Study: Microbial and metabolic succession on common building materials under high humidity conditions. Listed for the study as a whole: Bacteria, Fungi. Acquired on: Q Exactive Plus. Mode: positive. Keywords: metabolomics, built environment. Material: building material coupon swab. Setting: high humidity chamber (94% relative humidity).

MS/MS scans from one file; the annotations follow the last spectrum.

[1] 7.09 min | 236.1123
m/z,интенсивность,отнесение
95.086,13,C7H11+
137.060,26,C8H9O2+ loss of CH9NO4
155.070,40,C8H11O3+ loss of CH7NO3
159.065,56,C7H11O4+ loss of C2H7NO2
161.012,33,
165.055,23,C9H9O3+ loss of H9NO3
183.065,100,C9H11O4+ loss of 2 H2O + NH3
183.102,27,
201.075,62,C9H13O5+ loss of H2O + NH3
217.194,12,
[2] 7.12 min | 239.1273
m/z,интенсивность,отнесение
59.050,34,C3H7O+
83.050,7,C5H7O+
91.055,15,C7H7+
105.034,100,C7H5O+
119.086,12,C9H11+
163.075,76,C10H11O2+ loss of C3H8O2
175.112,6,C12H15O+ loss of CH2O2 + H2O
193.086,11,C11H13O3+ loss of C2H6O
211.097,12,C11H15O4+ loss of C2H4
221.116,7,C13H17O3+ loss of H2O
[3] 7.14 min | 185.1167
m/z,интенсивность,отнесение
84.960,31,
93.070,32,C7H9+ loss of C3H8O3
95.086,31,C7H11+ loss of C3H6O3
107.086,54,C8H11+ loss of C2H6O3
121.101,100,C9H13+ loss of CH2O2 + H2O
123.080,27,C8H11O+ loss of C2H6O2
125.096,29,C8H13O+ loss of C2H4O2
139.075,38,C8H11O2+ loss of C2H6O
149.096,38,C10H13O+ loss of 2 H2O
167.107,85,C10H15O2+ loss of H2O
[4] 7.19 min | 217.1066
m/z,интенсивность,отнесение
69.070,100,C5H9+
89.060,30,C4H9O2+
111.044,46,C6H7O2+
111.117,54,C8H15+
135.080,34,C9H11O+ loss of CH6O4
153.090,23,
155.070,80,C8H11O3+ loss of C2H6O2
173.080,70,C8H13O4+ loss of C2H4O
176.984,25,
217.106,86,C10H17O5+ (precursor)
[5] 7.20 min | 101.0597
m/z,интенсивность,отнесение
55.055,60,C4H7+ loss of CH2O2
56.965,22,
57.071,5,C4H9+ loss of CO2
59.050,34,C3H7O+ loss of C2H2O
61.029,7,C2H5O2+ loss of C3H4
74.060,8,
74.097,12,
83.050,100,C5H7O+ loss of H2O
85.029,15,C4H5O2+ loss of CH4
101.060,61,C5H9O2+ (precursor)
[6] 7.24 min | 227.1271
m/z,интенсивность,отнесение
79.055,51,C6H7+
81.070,35,C6H9+
83.050,100,C5H7O+
93.070,76,C7H9+
105.070,97,C8H9+
121.101,85,C9H13+
145.101,85,C11H13+ loss of CH6O4
163.111,65,C11H15O+ loss of CH2O2 + H2O
191.107,48,C12H15O2+ loss of 2 H2O
209.116,39,C12H17O3+ loss of H2O
[7] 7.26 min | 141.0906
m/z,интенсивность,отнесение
67.055,15,C5H7+ loss of C3H6O2
71.050,8,C4H7O+ loss of C4H6O
81.070,28,C6H9+ loss of C2H4O2
95.049,6,C6H7O+ loss of C2H6O
95.086,100,C7H11+ loss of CH2O2
99.081,12,C6H11O+ loss of C2H2O
113.964,6,
123.080,14,C8H11O+ loss of H2O
123.116,7,
141.091,15,C8H13O2+ (precursor)
[8] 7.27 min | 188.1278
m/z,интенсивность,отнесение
81.070,33,C6H9+
93.070,48,C7H9+ loss of C2H9NO3
95.086,46,C7H11+ loss of C2H7NO3
107.086,82,C8H11+ loss of CH7NO3
109.101,55,C8H13+ loss of CH5NO3
111.080,41,C7H11O+ loss of C2H7NO2
123.117,30,
125.096,50,C8H13O+ loss of CH5NO2
153.090,100,C9H13O2+ loss of H2O + NH3
171.101,46,C9H15O3+ loss of NH3
[9] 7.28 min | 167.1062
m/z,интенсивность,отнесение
84.960,23,
93.070,26,C7H9+ loss of C3H6O2
107.086,55,C8H11+ loss of C2H4O2
109.065,47,C7H9O+ loss of C3H6O
121.065,47,C8H9O+ loss of C2H6O
121.101,100,C9H13+ loss of CH2O2
131.085,11,C10H11+ loss of 2 H2O
149.023,23,
149.096,34,C10H13O+ loss of H2O
167.106,25,C10H15O2+ (precursor)
[10] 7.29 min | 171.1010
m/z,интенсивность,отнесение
69.070,30,C5H9+
83.050,26,C5H7O+ loss of C4H8O2
83.086,25,C6H11+ loss of C3H4O3
93.070,39,C7H9+ loss of C2H6O3
107.086,77,C8H11+ loss of CH2O2 + H2O
109.101,29,C8H13+ loss of CH2O3
111.080,28,C7H11O+ loss of C2H4O2
125.096,71,C8H13O+ loss of CH2O2
153.091,67,C9H13O2+ loss of H2O
171.101,100,C9H15O3+ (precursor)
[11] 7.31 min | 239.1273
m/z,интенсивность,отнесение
59.050,32,C3H7O+
83.050,16,C5H7O+
91.055,13,C7H7+
103.076,15,C5H11O2+
105.034,93,C7H5O+
119.086,14,C9H11+
163.075,100,C10H11O2+ loss of C3H8O2
175.112,18,C12H15O+ loss of CH2O2 + H2O
193.122,14,C12H17O2+ loss of CH2O2
221.081,14,
[12] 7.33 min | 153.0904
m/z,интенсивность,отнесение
73.065,27,C4H9O+ loss of C5H4O
79.055,24,C6H7+ loss of C3H6O2
81.070,34,C6H9+ loss of C3H4O2
93.070,49,C7H9+ loss of C2H4O2
107.086,100,C8H11+ loss of CH2O2
109.101,32,C8H13+ loss of CO2
125.096,28,C8H13O+ loss of CO
135.080,20,C9H11O+ loss of H2O
135.117,25,
153.091,28,C9H13O2+ (precursor)

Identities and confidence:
1 (236.1123): Likely formula C9H14O6 ([M+NH4]+, ion C9H18NO6+).
2 (239.1273): Likely formula C13H18O4 ([M+H]+, ion C13H19O4+).
Structure candidates for C13H18O4 [M+H]+, most likely first: 2-[2-(2-methoxyethoxy)ethoxy]-1-phenylethanone, COCCOCCOCC(=O)c1ccccc1 (14%) | 1-(2-hydroxypropoxy)propan-2-yl benzoate, CC(O)COCC(C)OC(=O)c1ccccc1 (9%) | none of these (77%)
3 (185.1167): Likely formula C10H16O3 ([M+H]+, ion C10H17O3+). (p = 0.80)
4 (217.1066): Likely formula C10H16O5 ([M+H]+, ion C10H17O5+).
Structure candidates, most likely first: Lactone G (AA-DEG), O=C1CCCCC(=O)OCCOCCO1 as [M+H]+ (30%) | bis(2-hydroxyethyl) hexanedioate, O=C(CCCCC(=O)OCCO)OCCO as [M+H-H2O]+ (10%) | 6-[2-(2-hydroxyethoxy)ethoxy]-6-oxohexanoic acid, O=C(O)CCCCC(=O)OCCOCCO as [M+H-H2O]+ (3%) | none of these (57%)
5 (101.0597): Likely formula C5H8O2 ([M+H]+, ion C5H9O2+).
Structure candidates for C5H8O2 [M+H]+, most likely first: Acetylacetone, CC(=O)CC(C)=O (35%) | 4-Oxopentanal, CC(=O)CCC=O (10%) | Glutaraldehyde, O=CCCCC=O (9%) | none of these (46%)
6 (227.1271): Likely formula C12H18O4 ([M+H]+, ion C12H19O4+). (p = 0.96)
7 (141.0906): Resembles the [M+H]+ spectrum of FA 9:2 (m/z 155.1067); the precursor differs by -CH2. (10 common, 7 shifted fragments) Formula C8H12O2, [M+H]+. Reads as one CH2 fewer (demethylated form or lower homolog). Treat the relationship as a lead only.
8 (188.1278): Ion formula C9H18NO3+; adduct and structure open. (p = 1.00)
9 (167.1062): Ion formula C10H15O2+; adduct and structure open.
10 (171.1010): Ion formula C9H15O3+; adduct and structure open.
11 (239.1273): Ion formula C13H19O4+; adduct and structure open. (p = 1.00)
12 (153.0904): Ion formula C9H13O2+; adduct and structure open.
